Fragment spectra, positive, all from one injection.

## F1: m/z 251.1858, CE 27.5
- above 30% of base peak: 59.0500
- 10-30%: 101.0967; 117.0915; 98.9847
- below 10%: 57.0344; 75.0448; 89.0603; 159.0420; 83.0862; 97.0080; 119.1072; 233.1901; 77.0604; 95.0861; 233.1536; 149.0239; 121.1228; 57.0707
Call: Likely formula C12H26O5 ([M+H]+, ion C12H27O5+). (p = 0.97). Retention time: 34.9 min.
Possible structures for C12H26O5 [M+H]+ (probability): Tetrapropylene glycol, CC(O)COC(C)COC(C)COC(C)CO 0.31; 1-[2-[2-(2-hydroxypropoxy)propoxy]propoxy]propan-2-ol, CC(O)COCC(C)OCC(C)OCC(C)O 0.06; 3-[3-[3-(3-hydroxypropoxy)propoxy]propoxy]propan-1-ol, OCCCOCCCOCCCOCCCO 0.05; CC(O)COC(C)COCC(C)OCC(C)O 0.03; none of these 0.55

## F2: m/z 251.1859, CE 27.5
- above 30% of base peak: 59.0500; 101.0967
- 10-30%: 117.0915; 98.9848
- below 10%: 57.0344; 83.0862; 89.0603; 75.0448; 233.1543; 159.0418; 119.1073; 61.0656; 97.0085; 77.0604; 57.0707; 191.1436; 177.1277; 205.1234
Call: Likely formula C12H26O5 ([M+H]+, ion C12H27O5+). (p = 0.96). Retention time: 34.3 min.
Possible structures for C12H26O5 [M+H]+ (probability): Tetrapropylene glycol, CC(O)COC(C)COC(C)COC(C)CO 0.31; 1-[2-[2-(2-hydroxypropoxy)propoxy]propoxy]propan-2-ol, CC(O)COCC(C)OCC(C)OCC(C)O 0.06; 3-[3-[3-(3-hydroxypropoxy)propoxy]propoxy]propan-1-ol, OCCCOCCCOCCCOCCCO 0.05; CC(O)COC(C)COCC(C)OCC(C)O 0.03; none of these 0.55

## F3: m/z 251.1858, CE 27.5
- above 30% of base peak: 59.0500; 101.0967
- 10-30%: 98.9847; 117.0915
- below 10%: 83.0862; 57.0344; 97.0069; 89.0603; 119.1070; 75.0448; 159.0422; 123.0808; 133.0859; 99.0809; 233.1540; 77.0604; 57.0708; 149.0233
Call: Likely formula C12H26O5 ([M+H]+, ion C12H27O5+). (p = 0.97). Retention time: 34.5 min.
Possible structures for C12H26O5 [M+H]+ (probability): Tetrapropylene glycol, CC(O)COC(C)COC(C)COC(C)CO 0.31; 1-[2-[2-(2-hydroxypropoxy)propoxy]propoxy]propan-2-ol, CC(O)COCC(C)OCC(C)OCC(C)O 0.06; 3-[3-[3-(3-hydroxypropoxy)propoxy]propoxy]propan-1-ol, OCCCOCCCOCCCOCCCO 0.05; CC(O)COC(C)COCC(C)OCC(C)O 0.03; none of these 0.55

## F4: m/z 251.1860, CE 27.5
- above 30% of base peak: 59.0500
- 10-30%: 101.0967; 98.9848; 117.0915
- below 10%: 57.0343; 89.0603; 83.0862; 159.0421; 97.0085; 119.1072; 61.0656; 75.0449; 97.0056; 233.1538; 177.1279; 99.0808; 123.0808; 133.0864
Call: Likely formula C12H26O5 ([M+H]+, ion C12H27O5+). (p = 0.96). Retention time: 34.2 min.
Possible structures for C12H26O5 [M+H]+ (probability): Tetrapropylene glycol, CC(O)COC(C)COC(C)COC(C)CO 0.31; 1-[2-[2-(2-hydroxypropoxy)propoxy]propoxy]propan-2-ol, CC(O)COCC(C)OCC(C)OCC(C)O 0.06; 3-[3-[3-(3-hydroxypropoxy)propoxy]propoxy]propan-1-ol, OCCCOCCCOCCCOCCCO 0.05; CC(O)COC(C)COCC(C)OCC(C)O 0.03; none of these 0.55

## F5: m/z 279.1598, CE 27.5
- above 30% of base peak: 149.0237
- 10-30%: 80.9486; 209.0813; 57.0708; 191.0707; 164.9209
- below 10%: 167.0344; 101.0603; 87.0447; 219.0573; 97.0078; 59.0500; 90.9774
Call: Likely formula C16H22O4 ([M+H]+, ion C16H23O4+). (p = 0.94). Retention time: 34.5 min.
Possible structures for C16H22O4 [M+H]+ (probability): 2-O-pentan-2-yl 1-O-propyl benzene-1,2-dicarboxylate, CCCOC(=O)c1ccccc1C(=O)OC(C)CCC 0.05; Dibutyl phthalate, CCCCOC(=O)c1ccccc1C(=O)OCCCC 0.04; Diisobutyl phthalate, CC(C)COC(=O)c1ccccc1C(=O)OCC(C)C 0.03; none of these 0.88

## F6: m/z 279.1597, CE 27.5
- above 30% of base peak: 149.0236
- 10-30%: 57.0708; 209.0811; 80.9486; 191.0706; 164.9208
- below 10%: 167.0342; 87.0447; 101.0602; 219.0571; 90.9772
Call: Likely formula C16H22O4 ([M+H]+, ion C16H23O4+). (p = 0.94). Retention time: 34.3 min.
Possible structures for C16H22O4 [M+H]+ (probability): 2-O-pentan-2-yl 1-O-propyl benzene-1,2-dicarboxylate, CCCOC(=O)c1ccccc1C(=O)OC(C)CCC 0.05; Dibutyl phthalate, CCCCOC(=O)c1ccccc1C(=O)OCCCC 0.04; Diisobutyl phthalate, CC(C)COC(=O)c1ccccc1C(=O)OCC(C)C 0.03; none of these 0.88

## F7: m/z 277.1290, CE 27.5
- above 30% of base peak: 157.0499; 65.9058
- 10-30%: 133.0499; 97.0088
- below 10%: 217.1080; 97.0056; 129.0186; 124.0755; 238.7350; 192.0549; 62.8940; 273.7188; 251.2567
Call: [M+H]+ of C12H20O7: Triethyl citrate, CCOC(=O)CC(O)(CC(=O)OCC)C(=O)OCC, or an isomer much like it. (p = 0.90). Retention time: 34.3 min.
Possible structures for C12H20O7 [M+H]+ (probability): Triethyl citrate, CCOC(=O)CC(O)(CC(=O)OCC)C(=O)OCC 0.43; none of these 0.57

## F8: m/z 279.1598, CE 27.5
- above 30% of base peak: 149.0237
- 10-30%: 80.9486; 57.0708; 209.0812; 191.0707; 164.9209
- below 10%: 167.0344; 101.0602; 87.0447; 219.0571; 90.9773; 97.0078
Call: Likely formula C16H22O4 ([M+H]+, ion C16H23O4+). (p = 0.94). Retention time: 34.7 min.
Possible structures for C16H22O4 [M+H]+ (probability): 2-O-pentan-2-yl 1-O-propyl benzene-1,2-dicarboxylate, CCCOC(=O)c1ccccc1C(=O)OC(C)CCC 0.05; Dibutyl phthalate, CCCCOC(=O)c1ccccc1C(=O)OCCCC 0.04; Diisobutyl phthalate, CC(C)COC(=O)c1ccccc1C(=O)OCC(C)C 0.03; none of these 0.88

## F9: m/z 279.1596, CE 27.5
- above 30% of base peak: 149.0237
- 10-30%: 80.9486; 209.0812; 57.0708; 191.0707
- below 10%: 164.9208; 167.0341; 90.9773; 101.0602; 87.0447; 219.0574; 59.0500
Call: Likely formula C16H22O4 ([M+H]+, ion C16H23O4+). (p = 0.94). Retention time: 34.9 min.
Possible structures for C16H22O4 [M+H]+ (probability): 2-O-pentan-2-yl 1-O-propyl benzene-1,2-dicarboxylate, CCCOC(=O)c1ccccc1C(=O)OC(C)CCC 0.05; Dibutyl phthalate, CCCCOC(=O)c1ccccc1C(=O)OCCCC 0.04; Diisobutyl phthalate, CC(C)COC(=O)c1ccccc1C(=O)OCC(C)C 0.03; none of these 0.88

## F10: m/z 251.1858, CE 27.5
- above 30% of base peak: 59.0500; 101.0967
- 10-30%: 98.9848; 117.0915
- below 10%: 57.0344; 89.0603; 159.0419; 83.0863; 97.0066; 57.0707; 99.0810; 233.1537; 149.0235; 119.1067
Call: Likely formula C12H26O5 ([M+H]+, ion C12H27O5+). Class: Organooxygen compounds. (p = 0.97). Retention time: 34.7 min.
Possible structures for C12H26O5 [M+H]+ (probability): Tetrapropylene glycol, CC(O)COC(C)COC(C)COC(C)CO 0.31; 1-[2-[2-(2-hydroxypropoxy)propoxy]propoxy]propan-2-ol, CC(O)COCC(C)OCC(C)OCC(C)O 0.06; 3-[3-[3-(3-hydroxypropoxy)propoxy]propoxy]propan-1-ol, OCCCOCCCOCCCOCCCO 0.05; CC(O)COC(C)COCC(C)OCC(C)O 0.03; none of these 0.55

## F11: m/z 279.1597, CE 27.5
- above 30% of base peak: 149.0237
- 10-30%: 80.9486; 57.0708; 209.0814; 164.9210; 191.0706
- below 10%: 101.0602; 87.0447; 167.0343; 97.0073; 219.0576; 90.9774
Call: Likely formula C16H22O4 ([M+H]+, ion C16H23O4+). (p = 0.94). Retention time: 34.2 min.
Possible structures for C16H22O4 [M+H]+ (probability): 2-O-pentan-2-yl 1-O-propyl benzene-1,2-dicarboxylate, CCCOC(=O)c1ccccc1C(=O)OC(C)CCC 0.05; Dibutyl phthalate, CCCCOC(=O)c1ccccc1C(=O)OCCCC 0.04; Diisobutyl phthalate, CC(C)COC(=O)c1ccccc1C(=O)OCC(C)C 0.03; none of these 0.88

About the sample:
Organism: Homo sapiens
MS platform: Thermo Q Exactive Orbitrap
Method: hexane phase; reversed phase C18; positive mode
Extract: hexane phase
Strain: TERT-hWA
Material: Adipocyte spheroids
Time: day 6
Treatment: adipogenic differentiation cocktail
Dataset: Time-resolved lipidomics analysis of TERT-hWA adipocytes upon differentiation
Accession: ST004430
